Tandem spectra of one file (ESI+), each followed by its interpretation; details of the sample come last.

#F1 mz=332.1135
70.066	170	C4H8N+
72.082	175	C4H10N+
74.061	58	C3H8NO+
84.045	39
84.081	190	C5H10N+
86.097	213	C5H12N+
110.072	58
116.071	142	C5H10NO2+
128.071	33
128.107	48
130.087	59	C6H12NO2+
173.129	111
187.145	93
201.124	48
219.135	45
223.076	253	C15H11O2+
225.091	126	C15H13O2+
227.071	43	C14H11O3+
233.150	62
240.102	169	C15H14NO2+ loss of C2H4O4
251.071	109	C16H11O3+ loss of CH7NO3
269.081	999	C16H13O4+ loss of CH5NO2
273.077	88	C15H13O5+ loss of C2H5NO
273.123	38
286.108	541	C16H16NO4+ loss of CH2O2
297.077	36
315.087	102	C17H15O6+ loss of NH3
332.114	67	C17H18NO6+ (precursor)
Which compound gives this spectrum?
Ion C17H18NO6+, likely [M+H]+ of C17H17NO6; structure open. RT = 521 s.
Possible structures for C17H17NO6 [M+H]+ (probability): NC(Cc1ccc(O)c(-c2cc(CC(=O)O)ccc2O)c1)C(=O)O (in silico) (0.15); not listed (0.85)

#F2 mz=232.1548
70.066	32
84.081	124	C5H10N+
86.097	37
109.102	24
133.101	30
151.112	24
154.123	180	C9H16NO+ loss of C2H6O3
172.133	999	C9H18NO2+ loss of C2H4O2
196.134	87	C11H18NO2+ loss of 2 H2O
232.155	345	C11H22NO4+ (precursor)
What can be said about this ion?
Ion formula C11H22NO4+; adduct and structure open. RT = 520 s

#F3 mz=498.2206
70.066	479	C4H8N+
72.082	35
84.082	37
86.097	33
88.040	63	C3H6NO2+
100.040	32
110.072	37
116.071	219	C5H10NO2+
141.103	35
156.077	33
169.098	88	C8H13N2O2+
187.145	20
213.124	999	C10H17N2O3+
215.067	114	C8H11N2O5+
258.109	61	C10H16N3O5+
284.161	21
286.104	55	C11H16N3O6+
Identity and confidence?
Ion C21H32N5O9+, likely [M+H]+ of C21H31N5O9; structure open. Class: Polypeptides. RT = 525 s.
Possible structures for C21H31N5O9 [M+H]+ (probability): CC(=O)NCC(=O)NC(CC(=O)O)C(=O)NC(C)C(=O)N1CCCC1C(=O)N1CCCC1C(=O)O (in silico) (0.11); not listed (0.89)

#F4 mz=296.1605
84.081	45	C5H10N+
86.097	92	C5H12N+
87.100	24
149.108	31
191.118	999	C11H15N2O+
192.122	25
212.140	34
233.129	24
236.140	41	C12H18N3O2+ loss of C2H4O2
254.150	262	C12H20N3O3+ loss of C2H2O
296.161	141	C14H22N3O4+ (precursor)
Which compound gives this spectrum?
Ion formula probably C14H22N3O4+. RT = 522 s.
Possible structures for C14H18N2O4 [M+NH4]+ (probability): 2-(2-acetamidopropanoylamino)-3-phenylpropanoic acid, CC(=O)NC(C)C(=O)NC(Cc1ccccc1)C(=O)O (0.15); not listed (0.85)

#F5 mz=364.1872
60.045	98	C2H6NO+
70.066	999	C4H8N+
72.082	108	C4H10N+
84.045	76	C4H6NO+
84.081	279	C5H10N+
86.097	156	C5H12N+
110.072	95	C5H8N3+
114.067	224	C4H8N3O+
116.071	432	C5H10NO2+
120.068	52
120.081	371	C8H10N+
130.050	50	C5H8NO3+
130.087	99	C6H12NO2+
149.060	123	C9H9O2+
156.077	74	C6H10N3O2+
176.107	53	C11H14NO+
177.055	114	C10H9O3+
188.176	80
197.045	84	C9H9O5+
199.108	86	C9H15N2O3+
217.121	858	C12H15N3O+•
217.136	213
221.129	229	C12H17N2O2+
234.113	137	C13H16NO3+
245.129	111	C14H17N2O2+
251.051	53
346.266	58
347.199	60
What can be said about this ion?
Ion C18H26N3O5+, likely [M+H]+ of C18H25N3O5; structure open. RT = 525 s

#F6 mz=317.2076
70.066	126	C4H8N+
72.082	46	C4H10N+
84.045	38
84.081	999	C5H10N+
85.040	391	C3H5N2O+
86.097	85	C5H12N+
97.102	29
110.072	38
112.076	32
114.067	25
116.071	87	C5H10NO2+
120.081	26
125.096	50	C8H13O+
127.051	28
129.103	529	C6H13N2O+
130.087	259	C6H12NO2+
144.045	27
147.113	241	C6H15N2O2+
152.071	27
155.107	44	C9H15O2+
170.118	32
173.117	54	C9H17O3+
175.120	38
236.165	35
253.191	47	C14H25N2O2+ loss of CH2O2 + H2O
254.175	76	C14H24NO3+ loss of CH5NO2
281.186	219	C15H25N2O3+ loss of 2 H2O
317.208	313	C15H29N2O5+ (precursor)
What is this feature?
Ion C15H29N2O5+, likely [M+H]+ of C15H28N2O5; structure open. RT = 521 s.
Possible structures for C15H28N2O5 [M+H]+ (probability): 9-[[(1S)-5-amino-1-carboxypentyl]amino]-9-oxononanoic acid, NCCCCC(NC(=O)CCCCCCCC(=O)O)C(=O)O (in silico) (0.13); 9-[[(5S)-5-amino-5-carboxypentyl]amino]-9-oxononanoic acid, NC(CCCCNC(=O)CCCCCCCC(=O)O)C(=O)O (0.08); not listed (0.79)

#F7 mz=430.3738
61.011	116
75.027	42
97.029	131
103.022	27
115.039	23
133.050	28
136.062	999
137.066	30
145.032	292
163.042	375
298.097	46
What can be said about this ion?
No annotation. RT = 523 s

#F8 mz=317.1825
70.066	44	C4H8N+
84.082	59	C5H10N+
85.040	999	C3H5N2O+
86.097	34
109.102	32
116.071	38
152.071	61	C8H10NO2+
155.107	112	C9H15O2+
173.118	138	C9H17O3+
What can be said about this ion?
Formula C13H24N4O5 ([M+H]+), rings plus double bonds: 4. No structure assigned. RT = 517 s

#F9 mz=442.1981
70.066	83	C4H8N+
72.082	58	C4H10N+
84.081	48	C5H10N+
86.097	38
110.072	20
114.067	21
116.071	45	C5H10NO2+
119.073	58
252.102	25
254.118	81	C16H16NO2+
269.129	206	C16H17N2O2+
298.108	106	C17H16NO4+
315.134	999	C17H19N2O4+
316.138	29
368.198	49	C21H26N3O3+ loss of C2H2O3
369.181	61	C21H25N2O4+ loss of C2H3NO2
379.166	57	C22H23N2O4+ loss of CH5NO2
397.177	36
414.203	158	C22H28N3O5+ loss of CO
425.172	27
What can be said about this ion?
Ion C23H28N3O6+, likely [M+H]+ of C23H27N3O6; structure open. RT = 524 s.
Possible structures for C23H27N3O6 [M+H]+ (probability): CC(C)C1NC(=O)C(N)Cc2ccc(O)c(c2)Oc2ccc(cc2)CC(C(=O)O)NC1=O (in silico) (0.17); not listed (0.83)

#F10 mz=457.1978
70.066	295	C4H8N+
72.082	392	C4H10N+
84.082	118	C5H10N+
86.097	130	C5H12N+
110.072	48
114.067	180
116.071	160	C5H10NO2+
122.072	53
129.103	58	C6H13N2O+
130.087	43	C6H12NO2+
201.055	381	C12H9O3+
213.124	50	C10H17N2O3+
218.082	52	C12H12NO3+
229.155	86	C11H21N2O3+
256.061	226	C14H10NO4+
287.092	72	C16H15O5+
297.118	64
298.108	191	C17H16NO4+
315.135	81	C17H19N2O4+
316.117	54
323.092	451	C19H15O5+
352.119	52	C20H18NO5+
394.166	86	C23H24NO5+ loss of CH5NO2
422.161	999	C24H24NO6+ loss of H2O + NH3
423.164	44
439.188	792	C24H27N2O6+ loss of H2O
440.181	66
457.198	129	C24H29N2O7+ (precursor)
Which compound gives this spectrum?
Ion C24H29N2O7+, likely [M+H]+ of C24H28N2O7; structure open. RT = 524 s.
Possible structures for C24H28N2O7 [M+H]+ (probability): COc1cc(C2c3cc(O)c(OC)cc3C=C(C(=O)O)C2C(=O)NCCCCN)ccc1O (in silico) (0.11); not listed (0.89)

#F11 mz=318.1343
60.082	131	C3H10N+
70.066	193	C4H8N+
72.082	89	C4H10N+
83.086	50	C6H11+
84.045	52	C4H6NO+
84.081	292	C5H10N+
85.029	205	C4H5O2+
85.040	44
86.097	138	C5H12N+
110.072	61
111.081	54	C7H11O+
116.071	156	C5H10NO2+
120.081	41	C8H10N+
129.102	64
130.087	82	C6H12NO2+
136.076	41	C8H10NO+
139.076	78	C8H11O2+
144.044	50	C9H6NO+
144.102	40
147.113	52
157.086	364	C8H13O3+
175.097	359	C8H15O4+
175.119	80
241.108	43	C12H17O5+ loss of C5H3N
259.118	204
274.156	34
300.124	999	C17H18NO4+ loss of H2O
318.134	373	C17H20NO5+ (precursor)
Best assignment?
Level 4: C17H19NO5 | [M+H]+. RT = 524 s

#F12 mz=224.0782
84.082	77	C5H10N+
129.056	58
150.067	47	C7H8N3O+ loss of CH2N2O2
178.073	999	C7H8N5O+ loss of CH2O2
178.110	23
206.068	25
207.150	141
224.078	374	C8H10N5O3+ (precursor)
Which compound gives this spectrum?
Ion C8H10N5O3+, likely [M+H]+ of C8H9N5O3; structure open. RT = 519 s.
Possible structures for C8H9N5O3 [M+H]+ (probability): 2-[(6-oxo-1,7-dihydropurin-2-yl)amino]propanoic acid, CC(Nc1nc2nc[nH]c2c(=O)[nH]1)C(=O)O (0.46); not listed (0.54)

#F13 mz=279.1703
57.071	84	C4H9+
70.066	123	C4H8N+
72.082	58	C4H10N+
74.061	21
84.045	62	C4H6NO+
84.081	414	C5H10N+
85.085	24
86.097	103	C5H12N+
103.124	37
104.108	68	C5H14NO+
107.050	48	C7H7O+
110.072	48
114.067	22
116.071	106	C5H10NO2+
120.081	56	C8H10N+
128.071	22
129.103	27
130.050	46	C5H8NO3+
130.087	70	C6H12NO2+
136.076	21
145.029	49	C9H5O2+
149.024	699	C8H5O3+
156.077	27
177.055	999	C10H9O3+
178.059	22
184.074	126
279.170	123	C15H23N2O3+ (precursor)
Identity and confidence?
Ion C15H23N2O3+, likely [M+H]+ of C15H22N2O3; structure open. RT = 523 s.
Possible structures for C15H22N2O3 [M+H]+ (probability): Feruloylcadaverine, COc1cc(C=CC(=O)NCCCCCN)ccc1O (0.22); not listed (0.78)

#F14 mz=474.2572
70.066	351	C4H8N+
72.082	971	C4H10N+
84.045	102	C4H6NO+
84.081	172	C5H10N+
86.097	396	C5H12N+
87.056	236	C3H7N2O+
102.055	309	C4H8NO2+
110.072	95	C5H8N3+
114.067	88	C4H8N3O+
116.071	149	C5H10NO2+
130.087	86	C6H12NO2+
132.102	151	C6H14NO2+
157.061	88	C6H9N2O3+
171.077	101	C7H11N2O3+
181.062	104	C8H9N2O3+
185.056	127	C7H9N2O4+
199.072	290	C8H11N2O4+
201.124	98	C9H17N2O3+
216.098	833	C8H14N3O4+
226.083	439	C9H12N3O4+
227.066	88	C9H11N2O5+
231.171	185	C11H23N2O3+
238.119	76	C11H16N3O3+
244.093	999	C9H14N3O5+
281.114	78	C13H17N2O5+
284.124	177	C12H18N3O5+
326.135	138	C14H20N3O6+
343.162	209	C14H23N4O6+
Identity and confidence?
Ion C20H36N5O8+, likely [M+H]+ of C20H35N5O8; structure open. RT = 517 s

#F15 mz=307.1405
70.066	50	C4H8N+
84.081	39	C5H10N+
85.077	21
86.097	18
112.087	18
116.071	27
204.103	16
230.081	237
248.092	645
249.095	21
265.119	186	C13H17N2O4+ loss of CH2N2
272.103	92	C14H14N3O3+ loss of H2O + NH3
290.114	757	C14H16N3O4+ loss of NH3
291.117	30
307.140	999	C14H19N4O4+ (precursor)
What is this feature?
Best formula C14H18N4O4 as [M+H]+; not identified further. RT = 520 s

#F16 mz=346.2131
70.066	171	C4H8N+
72.082	103	C4H10N+
74.061	61	C3H8NO+
84.045	36
84.082	159	C5H10N+
86.097	113	C5H12N+
110.072	367	C5H8N3+
114.067	20
116.071	125	C5H10NO2+
118.087	20
120.081	24
129.103	26
130.087	52	C6H12NO2+
133.102	72	C10H13+
135.081	27
137.096	83	C9H13O+
147.113	22
156.077	999	C6H10N3O2+
173.129	39
201.124	22
253.131	26
280.167	22
300.209	37
328.213	51
346.214	529	C19H28N3O3+ (precursor)
Identity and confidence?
Ion C19H28N3O3+, likely [M+H]+ of C19H27N3O3; structure open. Class: Carboxylic acids and derivatives. RT = 522 s

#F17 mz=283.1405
60.057	131
70.066	254	C4H8N+
72.082	156	C4H10N+
84.045	65	C4H6NO+
84.082	306	C5H10N+
86.097	119	C5H12N+
110.072	64	C5H8N3+
113.071	54	C5H9N2O+
114.067	46	C4H8N3O+
114.103	162	C5H12N3+
116.071	161	C5H10NO2+
120.081	47	C8H10N+
126.055	57	C6H8NO2+
130.087	79	C6H12NO2+
130.098	147	C5H12N3O+
136.062	258
150.055	45	C8H8NO2+
178.087	207	C10H12NO2+
180.102	339	C10H14NO2+
180.114	104	C9H14N3O+
182.082	97	C9H12NO3+
222.124	255	C11H16N3O2+ loss of CH3NO2
224.092	49
224.104	45	C10H14N3O3+ loss of C2H5NO
239.151	66	C11H19N4O2+ loss of CO2
265.155	67
266.114	527	C12H16N3O4+ loss of NH3
283.141	999	C12H19N4O4+ (precursor)
What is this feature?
Ion formula probably C12H19N4O4+. RT = 519 s

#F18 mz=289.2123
70.066	144	C4H8N+
72.082	242	C4H10N+
73.066	44	C4H9O+
84.045	37	C4H6NO+
84.081	189	C5H10N+
86.097	64	C5H12N+
98.061	27
110.072	45
116.071	96	C5H10NO2+
120.081	30	C8H10N+
130.051	20
130.087	41	C6H12NO2+
135.044	26
155.107	39	C9H15O2+
156.077	21
173.118	55	C9H17O3+
183.102	27
225.197	22
226.180	57	C13H24NO2+ loss of CH5NO2
230.101	21
235.181	38	C14H23N2O+ loss of 3 H2O
236.165	43	C14H22NO2+ loss of 2 H2O + NH3
243.207	61	C13H27N2O2+ loss of CH2O2
253.191	156	C14H25N2O2+ loss of 2 H2O
254.175	70	C14H24NO3+ loss of H2O + NH3
271.202	88	C14H27N2O3+ loss of H2O
272.186	692	C14H26NO4+ loss of NH3
289.213	999	C14H29N2O4+ (precursor)
What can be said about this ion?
Ion formula C14H29N2O4+; adduct and structure open. RT = 523 s

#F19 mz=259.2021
56.051	60	C3H6N+
69.071	62	C5H9+
70.066	432	C4H8N+
72.082	537	C4H10N+
82.066	60	C5H8N+
84.045	205	C4H6NO+
84.082	999	C5H10N+
85.085	59
86.097	253	C5H12N+
110.072	153
114.067	62
116.071	370	C5H10NO2+
120.081	345	C8H10N+
128.071	77	C6H10NO2+
129.055	86	C6H9O3+
130.050	96	C5H8NO3+
130.066	101	C9H8N+
130.087	177	C6H12NO2+
136.076	58	C8H10NO+
156.077	128
175.120	66
189.128	61
191.118	77
223.181	235	C13H23N2O+ loss of 2 H2O
224.165	125	C13H22NO2+ loss of H2O + NH3
241.192	164	C13H25N2O2+ loss of H2O
242.175	683	C13H24NO3+ loss of NH3
259.202	863	C13H27N2O3+ (precursor)
Best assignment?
Ion C13H27N2O3+, likely [M+H]+ of C13H26N2O3; structure open. RT = 519 s.
Possible structures for C13H26N2O3 [M+H]+ (probability): NCCCCNC(=O)CCCCCCCC(=O)O (in silico) (0.15); not listed (0.85)

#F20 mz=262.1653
70.066	65	C4H8N+
84.045	21
84.081	49	C5H10N+
86.097	52	C5H12N+
88.040	74	C3H6NO2+
116.071	486	C5H10NO2+
120.081	328	C8H10N+
132.102	26
166.123	36
182.154	105	C11H20NO+ loss of CH4O4
184.133	999	C10H18NO2+ loss of C2H6O3
191.107	41	C12H15O2+ loss of H9NO3
202.144	95	C10H20NO3+ loss of C2H4O2
208.134	67	C12H18NO2+ loss of 3 H2O
209.118	22
226.144	233	C12H20NO3+ loss of 2 H2O
244.155	61	C12H22NO4+ loss of H2O
262.165	277	C12H24NO5+ (precursor)
Annotation?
Ion C12H24NO5+, likely [M+H]+ of C12H23NO5; structure open. RT = 521 s

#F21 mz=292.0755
56.050	13	C3H6N+
70.066	136	C4H8N+
72.082	54
84.045	38	C4H6NO+
84.082	154	C5H10N+
86.007	30	C3H4NS+
86.097	68
88.040	22	C3H6NO2+
107.050	16	C7H7O+
110.010	14
110.072	40	C5H8N3+
112.087	27	C5H10N3+
114.067	20	C4H8N3O+
116.017	14	C4H6NOS+
116.071	86	C5H10NO2+
120.081	19	C8H10N+
128.071	15	C6H10NO2+
129.103	14
130.050	21	C5H8NO3+
130.087	37
131.061	137	C8H7N2+
137.060	20	C8H9O2+
156.077	22	C6H10N3O2+
171.055	14	C10H7N2O+
217.044	67	C11H9N2OS+ loss of C2H5NO2
246.070	77	C12H12N3OS+ loss of CH2O2
274.203	16
292.076	999	C13H14N3O3S+ (precursor)
What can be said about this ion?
Ion formula probably C13H14N3O3S+. RT = 525 s

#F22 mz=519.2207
70.066	386	C4H8N+
72.082	147	C4H10N+
84.045	141	C4H6NO+
84.081	248	C5H10N+
86.097	182	C5H12N+
88.040	276	C3H6NO2+
90.056	145	C3H8NO2+
110.072	157	C5H8N3+
116.071	201	C5H10NO2+
130.065	973	C9H8N+
130.086	146	C6H12NO2+
132.081	210	C9H10N+
147.113	132	C6H15N2O2+
156.077	229	C6H10N3O2+
159.092	271	C10H11N2+
170.045	170	C7H8NO4+
175.120	200	C6H15N4O2+
181.049	187	C7H7N3O3+•
187.072	207	C7H11N2O4+
187.087	192	C11H11N2O+
205.082	366	C7H13N2O5+
269.140	999
270.124	961	C15H16N3O2+
280.109	219	C16H14N3O2+
287.151	337
297.135	336
298.119	294
412.163	180	C20H22N5O5+
What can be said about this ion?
Ion C23H31N6O8+, likely [M+H]+ of C23H30N6O8; structure open. RT = 517 s.
Possible structures for C23H30N6O8 [M+H]+ (probability): CC(NC(=O)C(CC(=O)O)NC(=O)C(Cc1c[nH]c2ccccc12)NC(=O)C(N)CCC(N)=O)C(=O)O (in silico) (0.18); not listed (0.82)

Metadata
Species: Mus musculus
Instrument: Q-Exactive
Study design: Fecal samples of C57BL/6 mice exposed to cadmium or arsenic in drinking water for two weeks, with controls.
Sample metadata: material: feces; time: 2 weeks exposure; medium: drinking water; method: nanoLC Q-Exactive positive DDA; strain: C57BL/6
Dataset: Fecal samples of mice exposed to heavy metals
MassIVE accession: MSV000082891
